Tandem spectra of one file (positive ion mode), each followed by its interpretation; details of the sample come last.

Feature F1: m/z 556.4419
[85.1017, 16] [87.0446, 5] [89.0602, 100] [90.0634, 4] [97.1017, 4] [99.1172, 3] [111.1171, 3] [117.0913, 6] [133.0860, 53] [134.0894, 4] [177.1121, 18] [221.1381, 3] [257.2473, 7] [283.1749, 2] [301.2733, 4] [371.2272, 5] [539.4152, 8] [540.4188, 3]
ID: Composition C28H62NO9+; not identified further. Class: Organooxygen compounds. Estimated probability 1.00. Retention 327 s.
Peak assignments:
85.1017 C6H13+
87.0446 C4H7O2+
89.0602 C4H9O2+
97.1017 C7H13+
117.0913 C6H13O2+
133.0860 C6H13O3+
177.1121 C8H17O4+
257.2473 C16H33O2+
371.2272 C16H35O9+ (C12H27N lost)
539.4152 C28H59O9+ (NH3 lost)

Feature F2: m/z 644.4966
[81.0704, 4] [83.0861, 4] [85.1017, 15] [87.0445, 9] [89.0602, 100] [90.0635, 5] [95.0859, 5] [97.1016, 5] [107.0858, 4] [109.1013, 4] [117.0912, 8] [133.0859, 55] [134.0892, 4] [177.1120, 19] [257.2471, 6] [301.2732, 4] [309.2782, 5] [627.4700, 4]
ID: Composition C32H70NO11+; not identified further. Class: Organooxygen compounds. Estimated probability 0.99. Retention 330 s.
Peak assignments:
85.1017 C6H13+
87.0445 C4H7O2+
89.0602 C4H9O2+
95.0859 C7H11+
97.1016 C7H13+
109.1013 C8H13+
117.0912 C6H13O2+
133.0859 C6H13O3+
177.1120 C8H17O4+
257.2471 C16H33O2+
301.2732 C18H37O3+
309.2782 C20H37O2+
627.4700 C32H67O11+ (NH3 lost)

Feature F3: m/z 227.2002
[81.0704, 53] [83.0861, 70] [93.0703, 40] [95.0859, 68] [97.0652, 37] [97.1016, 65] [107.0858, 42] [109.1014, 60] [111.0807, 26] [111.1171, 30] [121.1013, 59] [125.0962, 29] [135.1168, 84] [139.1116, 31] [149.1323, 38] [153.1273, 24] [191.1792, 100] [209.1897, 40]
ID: Ion C14H27O2+, likely [M+H]+ of C14H26O2; structure open. Estimated probability 0.96. Retention 330 s.
Structure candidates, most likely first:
25% delta-Tetradecalactone, CCCCCCCCCC1CCCC(=O)O1 as [M+H]+
7% gamma-Tetradecalactone, CCCCCCCCCCC1CCC(=O)O1 as [M+H]+
6% hydroxytetradecanoate, CCCCCCCCCCCC(O)CC(=O)O as [M+H-H2O]+
62% other
Peak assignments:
81.0704 C6H9+ (C8H18O2 lost)
83.0861 C6H11+ (C8H16O2 lost)
93.0703 C7H9+ (C7H18O2 lost)
95.0859 C7H11+ (C7H16O2 lost)
97.0652 C6H9O+ (C8H18O lost)
97.1016 C7H13+ (C7H14O2 lost)
107.0858 C8H11+ (C6H16O2 lost)
109.1014 C8H13+ (C6H14O2 lost)
111.0807 C7H11O+ (C7H16O lost)
111.1171 C8H15+ (C6H12O2 lost)
121.1013 C9H13+ (C5H14O2 lost)
125.0962 C8H13O+ (C6H14O lost)
139.1116 C9H15O+ (C5H12O lost)
149.1323 C11H17+ (C3H10O2 lost)
153.1273 C10H17O+ (C4H10O lost)
191.1792 C14H23+ (2 H2O lost)
209.1897 C14H25O+ (H2O lost)

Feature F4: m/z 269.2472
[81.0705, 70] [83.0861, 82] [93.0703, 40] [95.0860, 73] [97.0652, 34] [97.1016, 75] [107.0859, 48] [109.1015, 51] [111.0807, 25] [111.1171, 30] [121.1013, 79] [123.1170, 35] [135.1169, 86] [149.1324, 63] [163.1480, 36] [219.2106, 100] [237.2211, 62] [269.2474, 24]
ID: Composition C17H33O2+; not identified further. Class: Fatty Acyls. Estimated probability 1.00. Retention 337 s.
Structure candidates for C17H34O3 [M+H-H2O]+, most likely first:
7% methyl 7-hydroxyhexadecanoate, CCCCCCCCCC(O)CCCCCC(=O)OC
7% methyl 10-hydroxyhexadecanoate, CCCCCCC(O)CCCCCCCCC(=O)OC
6% methyl 8-hydroxyhexadecanoate, CCCCCCCCC(O)CCCCCCC(=O)OC
5% methyl 6-hydroxyhexadecanoate, CCCCCCCCCCC(O)CCCCC(=O)OC
3% methyl 9-hydroxyhexadecanoate, CCCCCCCC(O)CCCCCCCC(=O)OC
72% other
Peak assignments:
81.0705 C6H9+ (C11H24O2 lost)
83.0861 C6H11+ (C11H22O2 lost)
93.0703 C7H9+ (C10H24O2 lost)
95.0860 C7H11+ (C10H22O2 lost)
97.0652 C6H9O+ (C11H24O lost)
97.1016 C7H13+ (C10H20O2 lost)
107.0859 C8H11+ (C9H22O2 lost)
109.1015 C8H13+ (C9H20O2 lost)
111.0807 C7H11O+ (C10H22O lost)
111.1171 C8H15+ (C9H18O2 lost)
121.1013 C9H13+ (C8H20O2 lost)
123.1170 C9H15+ (C8H18O2 lost)
135.1169 C10H15+ (C7H18O2 lost)
219.2106 C16H27+ (CH6O2 lost)
237.2211 C16H29O+ (CH4O lost)
269.2474 precursor

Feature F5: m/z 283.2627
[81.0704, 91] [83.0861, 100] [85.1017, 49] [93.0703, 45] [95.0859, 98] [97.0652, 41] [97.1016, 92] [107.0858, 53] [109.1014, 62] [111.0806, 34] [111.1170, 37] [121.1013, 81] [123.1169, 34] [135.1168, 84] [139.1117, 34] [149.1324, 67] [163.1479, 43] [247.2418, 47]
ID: Level 3: C18H34O2 | [M+H]+ | FA 18:1 or isomer. The chain is known only by its carbons and double bonds. Belongs to fatty acid. Retention 340 s.
Peak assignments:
81.0704 C6H9+
83.0861 C6H11+
85.1017 C6H13+ (C12H22O2 lost)
93.0703 C7H9+ (C11H26O2 lost)
95.0859 C7H11+ (C11H24O2 lost)
97.0652 C6H9O+ (C12H26O lost)
97.1016 C7H13+ (C11H22O2 lost)
107.0858 C8H11+ (C10H24O2 lost)
109.1014 C8H13+ (C10H22O2 lost)
111.0806 C7H11O+ (C11H24O lost)
111.1170 C8H15+ (C10H20O2 lost)
121.1013 C9H13+ (C9H22O2 lost)
123.1169 C9H15+ (C9H20O2 lost)
135.1168 C10H15+ (C8H20O2 lost)
139.1117 C9H15O+ (C9H20O lost)
149.1324 C11H17+ (C7H18O2 lost)
247.2418 C18H31+ (2 H2O lost)

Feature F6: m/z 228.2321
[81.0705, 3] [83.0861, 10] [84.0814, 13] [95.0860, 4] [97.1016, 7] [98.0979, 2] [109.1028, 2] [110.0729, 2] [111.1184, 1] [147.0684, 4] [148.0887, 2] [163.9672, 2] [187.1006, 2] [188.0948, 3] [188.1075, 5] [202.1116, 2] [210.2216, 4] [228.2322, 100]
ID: Ion C14H30NO+, likely [M+H]+ of C14H29NO; structure open. Estimated probability 0.96. Retention 345 s.
Structure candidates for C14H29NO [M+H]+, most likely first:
19% N-tetradecylidenehydroxylamine, CCCCCCCCCCCCCC=NO
81% other
Peak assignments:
81.0705 C6H9+ (C8H21NO lost)
83.0861 C6H11+ (C8H19NO lost)
84.0814 C5H10N+ (C9H20O lost)
95.0860 C7H11+ (C7H19NO lost)
97.1016 C7H13+ (C7H17NO lost)
210.2216 C14H28N+ (H2O lost)
228.2322 precursor

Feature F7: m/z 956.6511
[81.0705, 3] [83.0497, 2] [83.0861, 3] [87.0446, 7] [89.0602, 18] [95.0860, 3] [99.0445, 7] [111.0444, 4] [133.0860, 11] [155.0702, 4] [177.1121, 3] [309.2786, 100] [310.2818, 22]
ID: Composition C46H95NNaO17+; not identified further. Another ion of the same compound would help confirm this. Estimated probability 0.93. Retention 347 s.
Peak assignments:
87.0446 C4H7O2+
89.0602 C4H9O2+
99.0445 C5H7O2+
111.0444 C6H7O2+
133.0860 C6H13O3+
155.0702 C8H11O3+
309.2786 C20H37O2+

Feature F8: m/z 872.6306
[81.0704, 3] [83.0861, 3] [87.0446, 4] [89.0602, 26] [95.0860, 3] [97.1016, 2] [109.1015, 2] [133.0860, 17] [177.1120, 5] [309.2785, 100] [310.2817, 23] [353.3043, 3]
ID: Ion C44H90NO15+, likely [M+NH4]+ of C44H86O15; structure open. Estimated probability 0.92. Retention 350 s.
Structure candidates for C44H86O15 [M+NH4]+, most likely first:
20% CCCCCCCCC=CCCCCCCCC(=O)OCCOCCOCCOCCOCCOCCOCCOCCOCCOCCOCCOCCOCCO (in silico)
80% other
Peak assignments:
89.0602 C4H9O2+
133.0860 C6H13O3+
177.1120 C8H17O4+
309.2785 C20H37O2+

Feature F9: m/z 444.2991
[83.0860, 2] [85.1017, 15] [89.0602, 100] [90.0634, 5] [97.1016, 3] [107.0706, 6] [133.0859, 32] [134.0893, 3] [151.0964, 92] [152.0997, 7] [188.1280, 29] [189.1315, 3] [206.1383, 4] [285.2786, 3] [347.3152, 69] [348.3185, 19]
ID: Composition C20H46NO7S+; not identified further. Class: Organic sulfuric acids and derivatives. Estimated probability 0.96. Retention 350 s.
Peak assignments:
85.1017 C6H13+
89.0602 C4H9O2+
107.0706 C4H11O3+
133.0859 C6H13O3+
151.0964 C6H15O4+
188.1280 C9H18NO3+
206.1383 C9H20NO4+
347.3152 C20H43O4+ (H3NO3S lost)

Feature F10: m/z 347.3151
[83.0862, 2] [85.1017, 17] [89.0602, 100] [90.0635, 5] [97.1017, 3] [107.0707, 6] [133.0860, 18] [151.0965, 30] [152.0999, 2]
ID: Composition C20H43O4+; not identified further. Class: Organooxygen compounds. Estimated probability 1.00. Retention 351 s.
Peak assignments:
85.1017 C6H13+
107.0707 C4H11O3+
151.0965 C6H15O4+ (C14H28 lost)

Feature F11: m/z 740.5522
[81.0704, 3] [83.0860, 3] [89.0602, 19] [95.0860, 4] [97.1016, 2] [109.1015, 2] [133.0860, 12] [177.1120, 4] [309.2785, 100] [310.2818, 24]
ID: Ion C38H78NO12+, likely [M+NH4]+ of C38H74O12; structure open. Class: Fatty Acyls. Estimated probability 1.00. Retention 351 s.
Structure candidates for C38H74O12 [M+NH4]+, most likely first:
22% CCCCCCCCC=CCCCCCCCC(=O)OCCOCCOCCOCCOCCOCCOCCOCCOCCOCCO (in silico)
78% other
Peak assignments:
89.0602 C4H9O2+
133.0860 C6H13O3+
309.2785 C20H37O2+

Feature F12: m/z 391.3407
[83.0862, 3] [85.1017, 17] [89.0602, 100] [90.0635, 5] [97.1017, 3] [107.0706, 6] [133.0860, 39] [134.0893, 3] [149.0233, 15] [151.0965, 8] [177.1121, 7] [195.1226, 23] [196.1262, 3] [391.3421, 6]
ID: Composition C22H47O5+; not identified further. Class: Organooxygen compounds. May be an in-source fragment. Estimated probability 1.00. Retention 352 s.
Peak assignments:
85.1017 C6H13+
107.0706 C4H11O3+
151.0965 C6H15O4+
195.1226 C8H19O5+ (C14H28 lost)
391.3421 precursor

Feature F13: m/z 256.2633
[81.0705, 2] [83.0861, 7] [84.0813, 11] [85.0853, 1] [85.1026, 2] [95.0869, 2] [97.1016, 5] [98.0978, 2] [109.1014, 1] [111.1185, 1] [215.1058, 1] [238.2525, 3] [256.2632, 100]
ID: Ion C16H34NO+, likely [M+H]+ of C16H33NO; structure open. Estimated probability 0.94. Retention 355 s.
Peak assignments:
81.0705 C6H9+ (C10H25NO lost)
83.0861 C6H11+ (C10H23NO lost)
84.0813 C5H10N+ (C11H24O lost)
97.1016 C7H13+ (C9H21NO lost)
109.1014 C8H13+ (C8H21NO lost)
238.2525 C16H32N+ (H2O lost)
256.2632 precursor

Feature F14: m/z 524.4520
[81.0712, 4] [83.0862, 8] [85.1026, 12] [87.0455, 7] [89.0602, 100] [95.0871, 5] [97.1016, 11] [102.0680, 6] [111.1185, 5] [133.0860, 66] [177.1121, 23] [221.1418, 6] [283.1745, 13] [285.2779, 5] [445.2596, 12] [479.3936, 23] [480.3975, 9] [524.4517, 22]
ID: Ion C28H62NO7+, likely [M+NH4]+ of C28H58O7; structure open. Class: Organooxygen compounds. Estimated probability 0.96. Retention 356 s.
Structure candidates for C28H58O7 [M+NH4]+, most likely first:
44% CCCCCCCCCCCCCCCCOCCOCCOCCOCCOCCOCCO
56% other
Peak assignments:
83.0862 C6H11+
97.1016 C7H13+
283.1745 C12H27O7+
479.3936 C26H55O7+ (C2H7N lost)
524.4517 precursor

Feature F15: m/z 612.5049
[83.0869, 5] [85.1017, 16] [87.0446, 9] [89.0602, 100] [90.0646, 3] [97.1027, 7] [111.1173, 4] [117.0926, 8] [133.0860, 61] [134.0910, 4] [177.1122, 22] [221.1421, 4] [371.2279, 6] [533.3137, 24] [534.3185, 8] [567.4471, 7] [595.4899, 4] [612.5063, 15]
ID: Ion C32H70NO9+, likely [M+NH4]+ of C32H66O9; structure open. Class: Organooxygen compounds. Estimated probability 0.98. Retention 360 s.
Structure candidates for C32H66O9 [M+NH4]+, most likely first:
43% CCCCCCCCCCCCCCCCOCCOCCOCCOCCOCCOCCOCCOCCO
57% other
Peak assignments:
85.1017 C6H13+
87.0446 C4H7O2+
111.1173 C8H15+
371.2279 C16H35O9+
567.4471 C30H63O9+ (C2H7N lost)
612.5063 precursor

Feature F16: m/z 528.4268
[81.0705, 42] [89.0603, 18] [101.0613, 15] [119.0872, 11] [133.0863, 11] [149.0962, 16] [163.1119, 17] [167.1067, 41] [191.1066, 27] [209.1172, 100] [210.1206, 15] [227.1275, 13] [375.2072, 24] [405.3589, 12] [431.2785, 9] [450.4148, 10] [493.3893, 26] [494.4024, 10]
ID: Ion C30H58NO6+, likely [M+NH4]+ of C30H54O6; structure open. Estimated probability 0.92. Retention 370 s.
Peak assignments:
81.0705 C6H9+
149.0962 C10H13O+
163.1119 C11H15O+
167.1067 C10H15O2+
191.1066 C12H15O2+
209.1172 C12H17O3+
227.1275 C12H19O4+
405.3589 C23H49O5+ (C7H9NO lost)
493.3893 C30H53O5+ (H2O + NH3 lost)

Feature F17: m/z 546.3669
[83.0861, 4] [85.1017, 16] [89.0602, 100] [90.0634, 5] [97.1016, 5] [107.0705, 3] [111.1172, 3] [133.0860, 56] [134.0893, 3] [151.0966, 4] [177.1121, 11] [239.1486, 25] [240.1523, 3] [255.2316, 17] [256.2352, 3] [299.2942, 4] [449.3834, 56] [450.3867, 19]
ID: Ion C25H56NO9S+, likely [M+NH4]+ of C25H52O9S; structure open. Class: Organic sulfuric acids and derivatives. Estimated probability 0.93. Retention 374 s.
Structure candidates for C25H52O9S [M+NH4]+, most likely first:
47% CCCCCCCCCCCCCCCOCCOCCOCCOCCOCCOS(=O)(=O)O
53% other
Peak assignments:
85.1017 C6H13+
89.0602 C4H9O2+
97.1016 C7H13+
133.0860 C6H13O3+
177.1121 C8H17O4+
239.1486 C10H23O6+
255.2316 C16H31O2+
449.3834 C25H53O6+ (H3NO3S lost)

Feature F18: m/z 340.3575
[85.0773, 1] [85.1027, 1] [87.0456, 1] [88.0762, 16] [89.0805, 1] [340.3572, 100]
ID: Composition C22H46NO+; not identified further. Estimated probability 0.93. Retention 380 s.
Structure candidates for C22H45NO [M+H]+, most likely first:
26% Docosanamide, CCCCCCCCCCCCCCCCCCCCCC(N)=O
5% 4-octadecylmorpholine, CCCCCCCCCCCCCCCCCCN1CCOCC1
4% 4-(16-methylheptadecyl)morpholine, CC(C)CCCCCCCCCCCCCCCN1CCOCC1
65% other
Peak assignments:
88.0762 C4H10NO+
340.3572 precursor

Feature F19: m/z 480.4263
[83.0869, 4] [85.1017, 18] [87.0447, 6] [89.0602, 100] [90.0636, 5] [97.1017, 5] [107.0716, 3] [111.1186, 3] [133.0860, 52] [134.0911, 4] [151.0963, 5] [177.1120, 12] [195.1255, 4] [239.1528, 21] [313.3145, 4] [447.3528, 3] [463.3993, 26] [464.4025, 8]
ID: Ion C26H58NO6+, likely [M+NH4]+ of C26H54O6; structure open. Class: Organooxygen compounds. Estimated probability 0.96. Retention 388 s.
Structure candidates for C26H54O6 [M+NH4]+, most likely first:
30% 2-[2-[2-[2-(2-hexadecoxyethoxy)ethoxy]ethoxy]ethoxy]ethanol, CCCCCCCCCCCCCCCCOCCOCCOCCOCCOCCO
70% other
Peak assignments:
85.1017 C6H13+
87.0447 C4H7O2+
97.1017 C7H13+
151.0963 C6H15O4+
463.3993 C26H55O6+ (NH3 lost)

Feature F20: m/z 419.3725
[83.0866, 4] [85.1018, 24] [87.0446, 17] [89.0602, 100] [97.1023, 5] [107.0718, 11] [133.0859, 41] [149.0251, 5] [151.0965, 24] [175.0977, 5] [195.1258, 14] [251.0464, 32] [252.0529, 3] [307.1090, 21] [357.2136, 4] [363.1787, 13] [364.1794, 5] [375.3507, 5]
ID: Composition C24H51O5+; not identified further. Another ion of the same compound would help confirm this. Estimated probability 0.95. Retention 389 s.
Peak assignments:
85.1018 C6H13+
87.0446 C4H7O2+
97.1023 C7H13+
151.0965 C6H15O4+
175.0977 C8H15O4+

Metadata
Sample origin: Homo sapiens
Acquired on: Q Exactive
Preparation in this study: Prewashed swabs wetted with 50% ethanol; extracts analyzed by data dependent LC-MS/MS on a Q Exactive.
Extract: 50% ethanol swab
Material: skin and surface swab
Project: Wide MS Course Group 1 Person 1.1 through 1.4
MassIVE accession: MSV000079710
